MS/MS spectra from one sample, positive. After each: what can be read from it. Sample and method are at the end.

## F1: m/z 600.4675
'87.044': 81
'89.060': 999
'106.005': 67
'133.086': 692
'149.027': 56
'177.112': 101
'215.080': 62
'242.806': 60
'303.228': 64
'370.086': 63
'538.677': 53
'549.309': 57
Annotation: [M+NH4]+ of C30H62O10: Polidocanol, CCCCCCCCCCCCOCCOCCOCCOCCOCCOCCOCCOCCOCCO, or an isomer much like it. Class: Organooxygen compounds. Confidence 0.96. Elutes at 9.3 min.
Possible structures for C30H62O10 [M+NH4]+ (probability): Polidocanol, CCCCCCCCCCCCOCCOCCOCCOCCOCCOCCOCCOCCOCCO, p=43%; other, p=57%
Fragment ions: 177.112: C8H17O4+; 133.086: C6H13O3+; 89.060: C4H9O2+; 87.044: C4H7O2+

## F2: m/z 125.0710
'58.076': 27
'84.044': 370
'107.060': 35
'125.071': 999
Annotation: Ion formula C6H9N2O+; adduct and structure open. Confidence 0.99. Elutes at 9.3 min.
Fragment ions: 125.071: precursor; 107.060: C6H7N2+ loss of H2O; 84.044: C4H6NO+ loss of C2H3N

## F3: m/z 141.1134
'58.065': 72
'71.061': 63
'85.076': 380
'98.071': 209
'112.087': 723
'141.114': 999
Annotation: [M+H]+ of Methenamine (C6H12N4); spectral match. C1N2CN3CN1CN(C2)C3. Elutes at 9.4 min.
Fragment ions: 141.114: precursor; 112.087: C5H10N3+ loss of CH3N; 98.071: C4H8N3+ loss of C2H5N; 85.076: C4H9N2+ loss of C2H4N2; 71.061: C3H7N2+ loss of C3H6N2; 58.065: C3H8N+ loss of C3H5N3

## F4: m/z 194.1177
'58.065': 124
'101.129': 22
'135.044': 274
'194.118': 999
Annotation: C11H16NO2+; most likely C11H15NO2 as [M+H]+. No structure assigned. Confidence 0.93. Elutes at 9.4 min.
Possible structures for C11H15NO2 [M+H]+ (probability): 1,3-Benzodioxolylbutanamine, CCC(N)Cc1ccc2c(c1)OCO2, p=27%; 3-[[ethyl(methyl)amino]methyl]benzoic acid, CCN(C)Cc1cccc(C(=O)O)c1, p=4%; other, p=69%
Fragment ions: 194.118: precursor; 135.044: C8H7O2+ loss of C3H9N; 58.065: C3H8N+

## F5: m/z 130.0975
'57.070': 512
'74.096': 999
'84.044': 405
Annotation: Ion formula C5H12N3O+; adduct and structure open. Confidence 0.98. Elutes at 9.5 min.
Fragment ions: 84.044: C4H6NO+ loss of CH6N2; 74.096: C4H12N+ loss of CN2O; 57.070: C4H9+ loss of CH3N3O

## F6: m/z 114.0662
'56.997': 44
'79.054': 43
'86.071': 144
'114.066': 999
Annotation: C4H8N3O+; most likely C4H7N3O as [M+H]+. No structure assigned. Confidence 0.98. Elutes at 9.5 min.
Possible structures for C4H7N3O [M+H]+ (probability): Creatinine, CN1CC(=O)NC1=N, p=23%; other, p=77%
Fragment ions: 114.066: precursor; 86.071: C3H8N3+ loss of CO

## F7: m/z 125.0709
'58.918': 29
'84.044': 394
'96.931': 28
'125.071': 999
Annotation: Ion formula C6H9N2O+; adduct and structure open. Confidence 0.99. Elutes at 9.5 min.
Fragment ions: 125.071: precursor; 84.044: C4H6NO+ loss of C2H3N

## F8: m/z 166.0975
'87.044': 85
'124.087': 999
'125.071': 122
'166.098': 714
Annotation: C8H12N3O+; most likely C8H11N3O as [M+H]+. No structure assigned. Confidence 0.99. Elutes at 9.5 min.
Possible structures for C8H11N3O [M+H]+ (probability): N-(4,6-dimethylpyrimidin-2-yl)acetamide, CC(=O)Nc1nc(C)cc(C)n1, p=5%; N-(2,5-dimethylpyrimidin-4-yl)acetamide, CC(=O)Nc1nc(C)ncc1C (in silico), p=5%; other, p=90%
Fragment ions: 166.098: precursor; 125.071: C6H9N2O+ loss of C2H3N; 124.087: C6H10N3+ loss of C2H2O

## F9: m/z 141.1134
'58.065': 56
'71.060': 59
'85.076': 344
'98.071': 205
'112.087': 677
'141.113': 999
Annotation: Putatively Methenamine (C6H12N4, [M+H]+): C1N2CN3CN1CN(C2)C3 No standard was run, so an isomer is possible. Elutes at 9.5 min.
Fragment ions: 141.113: precursor; 112.087: C5H10N3+ loss of CH3N; 98.071: C4H8N3+ loss of C2H5N; 85.076: C4H9N2+ loss of C2H4N2; 71.060: C3H7N2+ loss of C3H6N2; 58.065: C3H8N+ loss of C3H5N3

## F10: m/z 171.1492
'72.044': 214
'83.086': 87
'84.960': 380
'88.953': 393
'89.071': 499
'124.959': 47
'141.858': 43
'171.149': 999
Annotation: C9H19N2O+; most likely C9H18N2O as [M+H]+. No structure assigned. Confidence 0.95. Elutes at 9.5 min.
Possible structures for C9H18N2O [M+H]+ (probability): 3-Cyclohexyl-1,1-dimethylurea, CN(C)C(=O)NC1CCCCC1, p=7%; 1-amino-3-(cyclohexylamino)propan-2-one, NCC(=O)CNC1CCCCC1 (in silico), p=3%; other, p=90%
Fragment ions: 171.149: precursor; 89.071: C3H9N2O+ loss of C6H10; 83.086: C6H11+ loss of C3H8N2O; 72.044: C3H6NO+ loss of C6H13N

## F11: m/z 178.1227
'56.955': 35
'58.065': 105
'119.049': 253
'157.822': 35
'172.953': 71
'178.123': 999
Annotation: C11H16NO+; most likely C11H15NO as [M+H]+. No structure assigned. Confidence 0.94. Elutes at 9.6 min.
Fragment ions: 178.123: precursor; 119.049: C8H7O+ loss of C3H9N; 58.065: C3H8N+

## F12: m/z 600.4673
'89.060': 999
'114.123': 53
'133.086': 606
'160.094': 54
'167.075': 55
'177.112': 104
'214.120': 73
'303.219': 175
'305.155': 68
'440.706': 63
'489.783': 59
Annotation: [M+NH4]+ of C30H62O10: Polidocanol, CCCCCCCCCCCCOCCOCCOCCOCCOCCOCCOCCOCCOCCO, or an isomer much like it. Confidence 0.94. Elutes at 9.6 min.
Possible structures for C30H62O10 [M+NH4]+ (probability): Polidocanol, CCCCCCCCCCCCOCCOCCOCCOCCOCCOCCOCCOCCOCCO, p=42%; other, p=58%
Fragment ions: 303.219: C19H29NO2+•; 177.112: C8H17O4+; 133.086: C6H13O3+; 89.060: C4H9O2+

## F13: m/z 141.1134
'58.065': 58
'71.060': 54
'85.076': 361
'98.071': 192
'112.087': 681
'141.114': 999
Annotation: Level 2: Methenamine | C6H12N4 | [M+H]+ | C1N2CN3CN1CN(C2)C3. Elutes at 9.7 min.
Fragment ions: 141.114: precursor; 112.087: C5H10N3+ loss of CH3N; 98.071: C4H8N3+ loss of C2H5N; 85.076: C4H9N2+ loss of C2H4N2; 71.060: C3H7N2+ loss of C3H6N2; 58.065: C3H8N+ loss of C3H5N3

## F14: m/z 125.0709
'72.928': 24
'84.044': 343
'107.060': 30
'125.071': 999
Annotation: Ion formula C6H9N2O+; adduct and structure open. Confidence 0.99. Elutes at 9.8 min.
Fragment ions: 125.071: precursor; 107.060: C6H7N2+ loss of H2O; 84.044: C4H6NO+ loss of C2H3N

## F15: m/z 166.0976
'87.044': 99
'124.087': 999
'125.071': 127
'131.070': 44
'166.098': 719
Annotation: C8H12N3O+; most likely C8H11N3O as [M+H]+. No structure assigned. Confidence 0.94. Elutes at 9.8 min.
Fragment ions: 166.098: precursor; 125.071: C6H9N2O+ loss of C2H3N; 124.087: C6H10N3+ loss of C2H2O

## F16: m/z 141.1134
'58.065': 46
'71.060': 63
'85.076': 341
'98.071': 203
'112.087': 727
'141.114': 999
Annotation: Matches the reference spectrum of Methenamine. Formula C6H12N4, ion [M+H]+, structure C1N2CN3CN1CN(C2)C3. Elutes at 9.8 min.
Fragment ions: 141.114: precursor; 112.087: C5H10N3+ loss of CH3N; 98.071: C4H8N3+ loss of C2H5N; 85.076: C4H9N2+ loss of C2H4N2; 71.060: C3H7N2+ loss of C3H6N2; 58.065: C3H8N+ loss of C3H5N3

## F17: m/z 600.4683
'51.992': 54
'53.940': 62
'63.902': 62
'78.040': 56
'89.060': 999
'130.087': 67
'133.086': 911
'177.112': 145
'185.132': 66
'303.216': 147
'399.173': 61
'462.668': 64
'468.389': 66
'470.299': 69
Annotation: [M+NH4]+ of C30H62O10: Polidocanol, CCCCCCCCCCCCOCCOCCOCCOCCOCCOCCOCCOCCOCCO, or an isomer much like it. Class: Organooxygen compounds. Confidence 0.94. Elutes at 9.8 min.
Possible structures for C30H62O10 [M+NH4]+ (probability): Polidocanol, CCCCCCCCCCCCOCCOCCOCCOCCOCCOCCOCCOCCOCCO, p=42%; other, p=58%
Fragment ions: 185.132: C14H17+; 177.112: C8H17O4+; 133.086: C6H13O3+; 89.060: C4H9O2+

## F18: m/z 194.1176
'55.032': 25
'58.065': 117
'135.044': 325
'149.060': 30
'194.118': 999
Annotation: C11H16NO2+; most likely C11H15NO2 as [M+H]+. No structure assigned. Confidence 0.93. Elutes at 9.9 min.
Possible structures for C11H15NO2 [M+H]+ (probability): 1,3-Benzodioxolylbutanamine, CCC(N)Cc1ccc2c(c1)OCO2, p=12%; other, p=88%
Fragment ions: 194.118: precursor; 149.060: C9H9O2+ loss of C2H7N; 135.044: C8H7O2+ loss of C3H9N; 58.065: C3H8N+

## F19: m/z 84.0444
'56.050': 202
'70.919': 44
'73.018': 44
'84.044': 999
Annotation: C4H6NO+; most likely C4H5NO as [M+H]+. No structure assigned. Confidence 0.91. Elutes at 9.9 min.
Fragment ions: 84.044: precursor; 56.050: C3H6N+ loss of CO

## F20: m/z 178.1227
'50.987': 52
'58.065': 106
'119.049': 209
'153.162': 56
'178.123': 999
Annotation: C11H16NO+; most likely C11H15NO as [M+H]+. No structure assigned. Confidence 0.94. Elutes at 9.9 min.
Possible structures (probability): [(E)-2-(4-hydroxyphenyl)ethenyl]-trimethylazanium, C[N+](C)(C)C=Cc1ccc(O)cc1 as [M]+, p=14%; 3-(dimethylamino)-1-phenylpropan-1-one, CN(C)CCC(=O)c1ccccc1 as [M+H]+, p=3%; other, p=83%
Fragment ions: 178.123: precursor; 119.049: C8H7O+ loss of C3H9N; 58.065: C3H8N+

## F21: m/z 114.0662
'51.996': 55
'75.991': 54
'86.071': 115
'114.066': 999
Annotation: C4H8N3O+; most likely C4H7N3O as [M+H]+. No structure assigned. Confidence 0.98. Elutes at 10.0 min.
Possible structures for C4H7N3O [M+H]+ (probability): Creatinine, CN1CC(=O)NC1=N, p=30%; other, p=70%
Fragment ions: 114.066: precursor; 86.071: C3H8N3+ loss of CO

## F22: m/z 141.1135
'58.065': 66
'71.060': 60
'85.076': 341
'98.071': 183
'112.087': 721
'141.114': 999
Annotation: [M+H]+ of Methenamine (C6H12N4); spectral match. C1N2CN3CN1CN(C2)C3. Elutes at 10.0 min.
Fragment ions: 141.114: precursor; 112.087: C5H10N3+ loss of CH3N; 98.071: C4H8N3+ loss of C2H5N; 85.076: C4H9N2+ loss of C2H4N2; 71.060: C3H7N2+ loss of C3H6N2; 58.065: C3H8N+ loss of C3H5N3

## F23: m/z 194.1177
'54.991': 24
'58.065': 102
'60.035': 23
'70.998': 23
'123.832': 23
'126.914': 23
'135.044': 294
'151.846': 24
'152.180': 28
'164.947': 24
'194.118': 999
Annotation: C11H16NO2+; most likely C11H15NO2 as [M+H]+. No structure assigned. Confidence 0.96. Elutes at 10.0 min.
Possible structures for C11H15NO2 [M+H]+ (probability): 1,3-Benzodioxolylbutanamine, CCC(N)Cc1ccc2c(c1)OCO2, p=13%; other, p=87%
Fragment ions: 194.118: precursor; 135.044: C8H7O2+ loss of C3H9N; 58.065: C3H8N+

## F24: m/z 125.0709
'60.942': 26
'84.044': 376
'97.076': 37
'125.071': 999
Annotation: Ion formula C6H9N2O+; adduct and structure open. Confidence 0.98. Elutes at 10.1 min.
Fragment ions: 125.071: precursor; 97.076: C5H9N2+ loss of CO; 84.044: C4H6NO+ loss of C2H3N

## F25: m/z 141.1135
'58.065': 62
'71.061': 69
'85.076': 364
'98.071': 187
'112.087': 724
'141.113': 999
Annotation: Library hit: Methenamine; C6H12N4; [M+H]+; C1N2CN3CN1CN(C2)C3. Elutes at 10.2 min.
Fragment ions: 141.113: precursor; 112.087: C5H10N3+ loss of CH3N; 98.071: C4H8N3+ loss of C2H5N; 85.076: C4H9N2+ loss of C2H4N2; 71.061: C3H7N2+ loss of C3H6N2; 58.065: C3H8N+ loss of C3H5N3

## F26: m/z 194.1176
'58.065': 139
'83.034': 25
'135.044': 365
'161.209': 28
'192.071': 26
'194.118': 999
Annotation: C11H16NO2+; most likely C11H15NO2 as [M+H]+. No structure assigned. Confidence 0.93. Elutes at 10.2 min.
Possible structures for C11H15NO2 [M+H]+ (probability): 1,3-Benzodioxolylbutanamine, CCC(N)Cc1ccc2c(c1)OCO2, p=14%; other, p=86%
Fragment ions: 194.118: precursor; 135.044: C8H7O2+ loss of C3H9N; 58.065: C3H8N+

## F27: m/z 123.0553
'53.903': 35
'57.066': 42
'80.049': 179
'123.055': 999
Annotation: C6H7N2O+; most likely C6H6N2O as [M+H]+. No structure assigned. Confidence 0.98. Elutes at 10.2 min.
Possible structures for C6H6N2O [M+H]+ (probability): Nicotinamide, NC(=O)c1cccnc1, p=48%; Isonicotinamide, NC(=O)c1ccncc1, p=12%; 4H-pyrrolo[1,2-e][1,2,5]oxadiazine, C1=NOc2cccn2C1, p=6%; other, p=34%
Fragment ions: 123.055: precursor; 80.049: C5H6N+ loss of HNCO

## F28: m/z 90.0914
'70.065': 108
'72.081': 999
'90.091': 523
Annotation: C4H12NO+; most likely C4H11NO as [M+H]+. No structure assigned. Class: Organonitrogen compounds. Confidence 0.98. Elutes at 10.3 min.
Possible structures for C4H11NO [M+H]+ (probability): Dimethylethanolamine, CN(C)CCO, p=41%; 2-(ethylamino)ethanol, CCNCCO, p=8%; propan-2-yloxymethanamine, CC(C)OCN, p=3%; other, p=48%
Fragment ions: 90.091: precursor; 72.081: C4H10N+ loss of H2O

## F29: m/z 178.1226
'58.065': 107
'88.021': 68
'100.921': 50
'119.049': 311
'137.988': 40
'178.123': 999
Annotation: C11H16NO+; most likely C11H15NO as [M+H]+. No structure assigned. Confidence 0.94. Elutes at 10.3 min.
Fragment ions: 178.123: precursor; 119.049: C8H7O+ loss of C3H9N; 58.065: C3H8N+

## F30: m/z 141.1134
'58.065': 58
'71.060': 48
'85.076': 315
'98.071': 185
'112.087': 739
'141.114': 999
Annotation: Putatively Methenamine (C6H12N4, [M+H]+): C1N2CN3CN1CN(C2)C3. Elutes at 10.3 min.
Fragment ions: 141.114: precursor; 112.087: C5H10N3+ loss of CH3N; 98.071: C4H8N3+ loss of C2H5N; 85.076: C4H9N2+ loss of C2H4N2; 71.060: C3H7N2+ loss of C3H6N2; 58.065: C3H8N+ loss of C3H5N3

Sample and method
Organism: Komagataella phaffii
Instrument: Q Exactive HF
Study design: HILIC LC-MS/MS metabolomics of the yeast Komagataella phaffii, acquired in positive ion mode on a Q Exactive HF. The dataset holds a single run, so it supports no group comparison.
Carbon isotope: 12C (unlabelled)
Method: HILIC BEH Amide, positive mode, ddMS2, Q Exactive HF
Study: Komagataella phaffii metabolites BEH Amide 10mM HCOONH4 15min
